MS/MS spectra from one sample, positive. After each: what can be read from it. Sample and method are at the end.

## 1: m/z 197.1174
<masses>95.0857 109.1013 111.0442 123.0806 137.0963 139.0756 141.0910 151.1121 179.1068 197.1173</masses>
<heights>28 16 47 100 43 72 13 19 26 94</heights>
<ann>"C7H11+" "C8H13+ loss of C3H4O3" "C6H7O2+ loss of C5H10O" "" "C9H13O+ loss of C2H4O2" "C8H11O2+ loss of C3H6O" "C8H13O2+ loss of C3H4O" "C10H15O+ loss of CH2O2" "C11H15O2+ loss of H2O" "C11H17O3+ (precursor)"</ann>
ID: Composition C11H17O3+; not identified further. It comes off at 342 s.

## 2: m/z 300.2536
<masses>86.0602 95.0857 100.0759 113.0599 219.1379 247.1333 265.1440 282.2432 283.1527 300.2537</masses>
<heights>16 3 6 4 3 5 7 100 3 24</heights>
<ann>"C4H8NO+" "" "C5H10NO+" "" "" "" "" "C17H32NO2+ loss of H2O" "" "C17H34NO3+ (precursor)"</ann>
ID: C17H34NO3+; most likely C17H33NO3 as [M+H]+. No structure assigned. It comes off at 347 s.

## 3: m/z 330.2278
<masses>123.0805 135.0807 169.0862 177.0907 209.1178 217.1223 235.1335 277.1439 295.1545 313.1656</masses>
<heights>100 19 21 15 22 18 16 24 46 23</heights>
<ann>"" "C9H11O+" "C9H13O3+" "C11H13O2+" "" "C14H17O2+" "C14H19O3+ loss of C3H13NO2" "" "" ""</ann>
ID: C17H32NO5+; most likely C17H28O5 as [M+NH4]+. No structure assigned. It comes off at 350 s.

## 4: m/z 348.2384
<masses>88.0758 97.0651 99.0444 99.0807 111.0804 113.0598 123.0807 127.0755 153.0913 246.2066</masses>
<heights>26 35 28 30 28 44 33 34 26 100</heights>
<ann>"" "C6H9O+" "C5H7O2+" "C6H11O+" "C7H11O+" "C6H9O2+" "" "C7H11O2+" "C9H13O2+" "C13H28NO3+"</ann>
ID: Composition C17H34NO6+; not identified further. It comes off at 351 s.

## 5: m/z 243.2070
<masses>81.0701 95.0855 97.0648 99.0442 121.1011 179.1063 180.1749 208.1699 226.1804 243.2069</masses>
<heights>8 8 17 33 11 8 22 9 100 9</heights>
<ann>"C6H9+" "C7H11+" "C6H9O+" "C5H7O2+" "C9H13+" "" "C12H22N+ loss of CH5NO2" "C13H22NO+ loss of H2O + NH3" "C13H24NO2+ loss of NH3" "C13H27N2O2+ (precursor)"</ann>
ID: C13H27N2O2+; most likely C13H26N2O2 as [M+H]+. No structure assigned. Class: Fatty Acyls. It comes off at 363 s.
Possible structures for C13H26N2O2 [M+H]+ (probability): tridecanediamide, NC(=O)CCCCCCCCCCCC(N)=O (39%) | other (61%)

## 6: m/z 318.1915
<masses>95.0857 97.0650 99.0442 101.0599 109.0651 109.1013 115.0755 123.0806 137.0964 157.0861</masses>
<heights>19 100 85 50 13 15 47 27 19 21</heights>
<ann>"C7H11+" "C6H9O+" "C5H7O2+" "C5H9O2+" "C7H9O+" "C8H13+" "C6H11O2+" "" "C9H13O+" "C8H13O3+"</ann>
ID: Composition C15H28NO6+; not identified further. It comes off at 367 s.

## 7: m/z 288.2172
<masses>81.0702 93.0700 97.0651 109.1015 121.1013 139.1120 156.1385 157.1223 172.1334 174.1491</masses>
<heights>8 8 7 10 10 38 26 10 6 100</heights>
<ann>"C6H9+" "C7H9+" "C6H9O+" "C8H13+" "C9H13+" "C9H15O+" "C9H18NO+" "C9H17O2+" "C9H18NO2+" "C9H20NO2+"</ann>
ID: Composition C15H30NO4+; not identified further. It comes off at 370 s.

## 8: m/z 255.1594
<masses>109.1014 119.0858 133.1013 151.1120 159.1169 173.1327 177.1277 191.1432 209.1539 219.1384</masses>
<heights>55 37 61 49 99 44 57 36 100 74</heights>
<ann>"C8H13+" "C9H11+" "C10H13+" "C10H15O+" "C12H15+ loss of C2H8O4" "C13H17+ loss of CH6O4" "C12H17O+ loss of C2H6O3" "C13H19O+ loss of CH2O2 + H2O" "C13H21O2+ loss of CH2O2" "C14H19O2+ loss of 2 H2O"</ann>
ID: C14H23O4+; most likely C14H22O4 as [M+H]+. No structure assigned. It comes off at 370 s.

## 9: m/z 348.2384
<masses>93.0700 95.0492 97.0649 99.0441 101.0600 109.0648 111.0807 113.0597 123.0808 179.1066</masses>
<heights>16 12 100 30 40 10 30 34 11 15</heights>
<ann>"C7H9+" "C6H7O+" "C6H9O+" "C5H7O2+" "C5H9O2+" "C7H9O+" "C7H11O+" "C6H9O2+" "" "C11H15O2+"</ann>
ID: Best ion formula, uncertain: C17H34NO6+. This ion alone may not settle the call. It comes off at 372 s.

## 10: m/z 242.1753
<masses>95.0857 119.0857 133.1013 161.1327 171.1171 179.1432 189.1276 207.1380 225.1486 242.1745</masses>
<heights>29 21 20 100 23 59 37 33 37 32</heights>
<ann>"C7H11+" "C9H11+" "C10H13+" "C12H17+ loss of CH7NO3" "C13H15+ loss of H9NO3" "C12H19O+ loss of CH5NO2" "C13H17O+ loss of 2 H2O + NH3" "C13H19O2+ loss of H2O + NH3" "C13H21O3+ loss of NH3" "C13H24NO3+ (precursor)"</ann>
ID: Composition C13H24NO3+; not identified further. It comes off at 375 s.

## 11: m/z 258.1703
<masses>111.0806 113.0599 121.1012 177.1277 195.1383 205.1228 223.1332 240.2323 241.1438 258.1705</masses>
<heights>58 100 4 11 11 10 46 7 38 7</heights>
<ann>"C7H11O+" "C6H9O2+" "C9H13+" "C12H17O+ loss of CH7NO3" "C12H19O2+ loss of CH5NO2" "C13H17O2+ loss of 2 H2O + NH3" "C13H19O3+ loss of H2O + NH3" "" "C13H21O4+ loss of NH3" "C13H24NO4+ (precursor)"</ann>
ID: Composition C13H24NO4+; not identified further. Class: Lactones. It comes off at 378 s.

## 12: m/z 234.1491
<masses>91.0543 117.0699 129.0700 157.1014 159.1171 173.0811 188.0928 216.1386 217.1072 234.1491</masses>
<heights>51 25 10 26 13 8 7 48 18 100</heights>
<ann>"C7H7+" "C9H9+" "C10H9+" "C12H13+ loss of C2H7NO2" "C12H15+ loss of C2H5NO2" "" "" "C14H18NO+ loss of H2O" "" "C14H20NO2+ (precursor)"</ann>
ID: Composition C14H20NO2+; not identified further. It comes off at 379 s.

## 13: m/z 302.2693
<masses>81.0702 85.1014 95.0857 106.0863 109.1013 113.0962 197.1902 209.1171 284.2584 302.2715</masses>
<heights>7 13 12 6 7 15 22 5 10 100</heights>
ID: Unassigned. It comes off at 383 s.

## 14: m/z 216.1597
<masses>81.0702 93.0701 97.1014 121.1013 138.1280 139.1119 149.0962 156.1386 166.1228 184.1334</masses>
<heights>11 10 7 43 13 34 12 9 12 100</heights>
<ann>"C6H9+" "C7H9+" "C7H13+" "C9H13+ loss of C2H9NO3" "C9H16N+ loss of C2H6O3" "C9H15O+ loss of C2H7NO2" "C10H13O+ loss of CH9NO2" "C9H18NO+ loss of C2H4O2" "C10H16NO+ loss of CH6O2" "C10H18NO2+ loss of CH4O"</ann>
ID: C11H22NO3+; most likely C11H21NO3 as [M+H]+. No structure assigned. Class: Fatty Acyls. It comes off at 384 s.

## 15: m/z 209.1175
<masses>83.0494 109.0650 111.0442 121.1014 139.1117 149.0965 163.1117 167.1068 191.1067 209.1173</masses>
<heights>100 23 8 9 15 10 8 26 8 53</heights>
<ann>"C5H7O+" "C7H9O+" "C6H7O2+ loss of C6H10O" "C9H13+ loss of C3H4O3" "C9H15O+ loss of C3H2O2" "C10H13O+ loss of C2H4O2" "C11H15O+ loss of CH2O2" "C10H15O2+ loss of C2H2O" "C12H15O2+ loss of H2O" "C12H17O3+ (precursor)"</ann>
ID: Composition C12H17O3+; not identified further. It comes off at 386 s.

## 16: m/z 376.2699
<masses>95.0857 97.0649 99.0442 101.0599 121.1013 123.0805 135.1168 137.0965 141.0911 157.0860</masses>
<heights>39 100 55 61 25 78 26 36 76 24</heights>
<ann>"C7H11+" "C6H9O+" "C5H7O2+" "C5H9O2+" "C9H13+" "" "C10H15+" "C9H13O+" "C8H13O2+" "C8H13O3+"</ann>
ID: C19H38NO6+; most likely C19H34O6 as [M+NH4]+. No structure assigned. It comes off at 393 s.

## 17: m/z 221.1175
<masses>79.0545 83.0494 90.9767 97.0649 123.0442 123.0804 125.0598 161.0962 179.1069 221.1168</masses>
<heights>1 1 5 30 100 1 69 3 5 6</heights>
<ann>"" "" "" "C6H9O+" "C7H7O2+ loss of C6H10O" "" "C7H9O2+ loss of C6H8O" "" "C11H15O2+ loss of C2H2O" "C13H17O3+ (precursor)"</ann>
ID: Composition C13H17O3+; not identified further. It comes off at 395 s.

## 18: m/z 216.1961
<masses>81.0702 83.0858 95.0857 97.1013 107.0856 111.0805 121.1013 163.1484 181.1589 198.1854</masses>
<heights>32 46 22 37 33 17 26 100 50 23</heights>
<ann>"C6H9+" "C6H11+" "C7H11+" "C7H13+" "C8H11+" "C7H11O+" "C9H13+ loss of C3H13NO2" "C12H19+ loss of 2 H2O + NH3" "C12H21O+ loss of H2O + NH3" "C12H24NO+ loss of H2O"</ann>
ID: Composition C12H26NO2+; not identified further. It comes off at 396 s.

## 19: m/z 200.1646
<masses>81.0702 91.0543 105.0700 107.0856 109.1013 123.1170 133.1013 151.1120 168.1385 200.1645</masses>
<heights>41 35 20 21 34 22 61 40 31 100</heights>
<ann>"C6H9+" "C7H7+" "C8H9+ loss of C3H13NO2" "C8H11+ loss of C3H11NO2" "C8H13+ loss of C3H9NO2" "C9H15+ loss of C2H7NO2" "C10H13+ loss of CH9NO2" "C10H15O+ loss of CH7NO" "C10H18NO+ loss of CH4O" "C11H22NO2+ (precursor)"</ann>
ID: Composition C11H22NO2+; not identified further. It comes off at 397 s.

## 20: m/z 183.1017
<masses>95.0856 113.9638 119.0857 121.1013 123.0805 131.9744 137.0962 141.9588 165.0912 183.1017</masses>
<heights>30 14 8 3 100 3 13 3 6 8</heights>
<ann>"C7H11+ loss of C3H4O3" "" "C9H11+ loss of CH2O2 + H2O" "" "" "" "C9H13O+ loss of CH2O2" "" "C10H13O2+ loss of H2O" "C10H15O3+ (precursor)"</ann>
ID: C10H15O3+; most likely C10H14O3 as [M+H]+. No structure assigned. It comes off at 397 s.

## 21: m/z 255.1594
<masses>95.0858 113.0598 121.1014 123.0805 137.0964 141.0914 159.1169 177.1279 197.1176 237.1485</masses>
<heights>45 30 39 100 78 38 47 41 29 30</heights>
<ann>"C7H11+" "C6H9O2+" "C9H13+" "" "C9H13O+" "C8H13O2+" "C12H15+ loss of C2H8O4" "C12H17O+ loss of C2H6O3" "C11H17O3+ loss of C3H6O" "C14H21O3+ loss of H2O"</ann>
ID: Composition C14H23O4+; not identified further. It comes off at 399 s.

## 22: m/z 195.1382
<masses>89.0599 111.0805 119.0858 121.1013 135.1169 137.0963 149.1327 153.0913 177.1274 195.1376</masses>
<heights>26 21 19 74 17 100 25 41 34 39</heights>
<ann>"" "C7H11O+ loss of C5H8O" "C9H11+ loss of C3H8O2" "C9H13+ loss of C3H6O2" "C10H15+ loss of C2H4O2" "C9H13O+ loss of C3H6O" "C11H17+ loss of CH2O2" "C9H13O2+ loss of C3H6" "C12H17O+ loss of H2O" "C12H19O2+ (precursor)"</ann>
ID: Composition C12H19O2+; not identified further. It comes off at 401 s.

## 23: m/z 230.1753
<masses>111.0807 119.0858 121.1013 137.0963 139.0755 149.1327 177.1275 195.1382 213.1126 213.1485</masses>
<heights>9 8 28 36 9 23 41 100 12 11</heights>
<ann>"C7H11O+" "C9H11+" "C9H13+" "C9H13O+ loss of C3H11NO2" "" "C11H17+ loss of CH7NO3" "C12H17O+ loss of 2 H2O + NH3" "C12H19O2+ loss of H2O + NH3" "" "C12H21O3+ loss of NH3"</ann>
ID: C12H24NO3+; most likely C12H20O3 as [M+NH4]+. No structure assigned. Class: Lactones. It comes off at 402 s.

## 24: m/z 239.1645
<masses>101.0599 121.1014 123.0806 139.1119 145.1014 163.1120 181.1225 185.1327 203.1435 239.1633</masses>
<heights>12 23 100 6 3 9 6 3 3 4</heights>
<ann>"C5H9O2+" "C9H13+" "" "C9H15O+" "" "C11H15O+ loss of C3H8O2" "C11H17O2+ loss of C3H6O" "" "" "C14H23O3+ (precursor)"</ann>
ID: Composition C14H23O3+; not identified further. It comes off at 406 s.

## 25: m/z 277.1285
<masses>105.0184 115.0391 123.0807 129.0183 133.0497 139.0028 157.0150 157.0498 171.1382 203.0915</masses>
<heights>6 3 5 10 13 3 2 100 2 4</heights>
<ann>"C3H5O4+" "C5H7O3+" "" "C5H5O4+" "C5H9O4+" "" "" "C7H9O4+" "" "C9H15O5+ loss of C3H6O2"</ann>
ID: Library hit: Triethyl citrate; C12H20O7; [M+H]+; CCOC(=O)CC(O)(CC(=O)OCC)C(=O)OCC. Belongs to Carboxylic acids and derivatives. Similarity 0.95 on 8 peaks. It comes off at 408 s.

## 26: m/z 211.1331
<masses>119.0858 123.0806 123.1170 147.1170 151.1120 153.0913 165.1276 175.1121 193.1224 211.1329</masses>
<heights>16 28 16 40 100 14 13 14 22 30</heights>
<ann>"C9H11+ loss of C3H8O3" "" "C9H15+ loss of C3H4O3" "C11H15+ loss of CH2O2 + H2O" "C10H15O+ loss of C2H4O2" "C9H13O2+ loss of C3H6O" "C11H17O+ loss of CH2O2" "C12H15O+ loss of 2 H2O" "C12H17O2+ loss of H2O" "C12H19O3+ (precursor)"</ann>
ID: Composition C12H19O3+; not identified further. It comes off at 410 s.

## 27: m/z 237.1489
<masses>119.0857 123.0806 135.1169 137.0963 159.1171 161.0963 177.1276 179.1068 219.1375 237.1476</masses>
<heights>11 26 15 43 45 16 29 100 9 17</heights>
<ann>"C9H11+" "" "C10H15+" "C9H13O+" "C12H15+ loss of C2H6O3" "C11H13O+ loss of C3H8O2" "C12H17O+ loss of C2H4O2" "C11H15O2+ loss of C3H6O" "C14H19O2+ loss of H2O" "C14H21O3+ (precursor)"</ann>
ID: Composition C14H21O3+; not identified further. It comes off at 412 s.

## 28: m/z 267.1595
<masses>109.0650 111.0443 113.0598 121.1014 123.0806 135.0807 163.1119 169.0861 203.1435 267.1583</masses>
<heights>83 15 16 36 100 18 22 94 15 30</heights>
<ann>"C7H9O+" "C6H7O2+" "C6H9O2+" "C9H13+" "" "C9H11O+" "C11H15O+" "C9H13O3+ loss of C6H10O" "C14H19O+ loss of CH2O2 + H2O" "C15H23O4+ (precursor)"</ann>
ID: Composition C15H23O4+; not identified further. It comes off at 414 s.

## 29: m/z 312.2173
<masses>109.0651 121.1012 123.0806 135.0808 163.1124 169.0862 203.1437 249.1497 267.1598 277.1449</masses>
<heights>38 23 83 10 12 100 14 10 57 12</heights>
<ann>"C7H9O+" "C9H13+" "" "C9H11O+" "C11H15O+" "C9H13O3+" "C14H19O+" "C15H21O3+ loss of C2H9NO" "C15H23O4+ loss of C2H7N" ""</ann>
ID: Composition C17H30NO4+; not identified further. It comes off at 415 s.

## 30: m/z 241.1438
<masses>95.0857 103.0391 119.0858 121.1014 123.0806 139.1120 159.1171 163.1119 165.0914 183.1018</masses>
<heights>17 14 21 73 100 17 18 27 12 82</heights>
<ann>"C7H11+" "C4H7O3+" "C9H11+" "C9H13+" "" "C9H15O+" "C12H15+ loss of CH6O4" "C11H15O+ loss of C2H6O3" "C10H13O2+ loss of C3H8O2" "C10H15O3+ loss of C3H6O"</ann>
ID: C13H21O4+; most likely C13H20O4 as [M+H]+. No structure assigned. It comes off at 417 s.

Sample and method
Source given for the study: Ocean Environmental Samples
Acquired on: Q Exactive
Run details: method: Q Exactive LC-MS
Data set: 220420 PlumesBlooms EnvMetabOrbi
